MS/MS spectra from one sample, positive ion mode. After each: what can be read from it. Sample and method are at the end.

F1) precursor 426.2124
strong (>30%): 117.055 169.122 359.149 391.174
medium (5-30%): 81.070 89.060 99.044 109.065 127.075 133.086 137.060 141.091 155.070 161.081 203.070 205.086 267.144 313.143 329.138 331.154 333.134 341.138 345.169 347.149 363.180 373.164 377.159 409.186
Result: Likely formula C21H28O8 ([M+NH4]+, ion C21H32NO8+). Retention time: 7.1 min.
Annotated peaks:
409.186 = C21H29O8+
391.174 = C21H27O7+
377.159 = C20H25O7+
373.164 = C21H25O6+
363.180 = C20H27O6+
359.149 = C20H23O6+
347.149 = C19H23O6+
345.169 = C20H25O5+
341.138 = C20H21O5+
333.134 = C18H21O6+
331.154 = C19H23O5+
329.138 = C19H21O5+
313.143 = C19H21O4+
267.144 = C11H23O7+
205.086 = C12H13O3+
203.070 = C12H11O3+
169.122 = C10H17O2+
161.081 = C7H13O4+
155.070 = C8H11O3+
141.091 = C8H13O2+
137.060 = C8H9O2+
133.086 = C6H13O3+
127.075 = C7H11O2+
117.055 = C5H9O3+
109.065 = C7H9O+
99.044 = C5H7O2+
89.060 = C4H9O2+
81.070 = C6H9+

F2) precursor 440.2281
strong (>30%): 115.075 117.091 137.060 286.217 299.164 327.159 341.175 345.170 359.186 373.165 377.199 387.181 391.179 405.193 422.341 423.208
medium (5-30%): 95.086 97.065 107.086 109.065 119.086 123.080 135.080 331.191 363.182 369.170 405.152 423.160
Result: Composition C22H34NO8+; not identified further. Retention time: 7.1 min.
Annotated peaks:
387.181 = C22H27O6+
373.165 = C21H25O6+
369.170 = C22H25O5+
359.186 = C21H27O5+
345.170 = C20H25O5+
341.175 = C21H25O4+
331.191 = C20H27O4+
327.159 = C20H23O4+
299.164 = C19H23O3+
286.217 = C19H28NO+
137.060 = C8H9O2+
135.080 = C9H11O+
123.080 = C8H11O+
119.086 = C9H11+
117.091 = C6H13O2+
115.075 = C6H11O2+
109.065 = C7H9O+
107.086 = C8H11+
97.065 = C6H9O+
95.086 = C7H11+

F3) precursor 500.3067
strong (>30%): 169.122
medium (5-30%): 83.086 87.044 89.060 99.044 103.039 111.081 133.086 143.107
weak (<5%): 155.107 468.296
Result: Likely formula C22H42O11 ([M+NH4]+, ion C22H46NO11+). Class: Carboxylic acids and derivatives. Retention time: 7.2 min.
Annotated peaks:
169.122 = C10H17O2+
155.107 = C9H15O2+
143.107 = C8H15O2+
133.086 = C6H13O3+
111.081 = C7H11O+
103.039 = C4H7O3+
99.044 = C5H7O2+
89.060 = C4H9O2+
87.044 = C4H7O2+
83.086 = C6H11+

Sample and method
Source given for the study: Ocean Environmental Samples
Acquired on: Q Exactive
Method: Q Exactive
Project: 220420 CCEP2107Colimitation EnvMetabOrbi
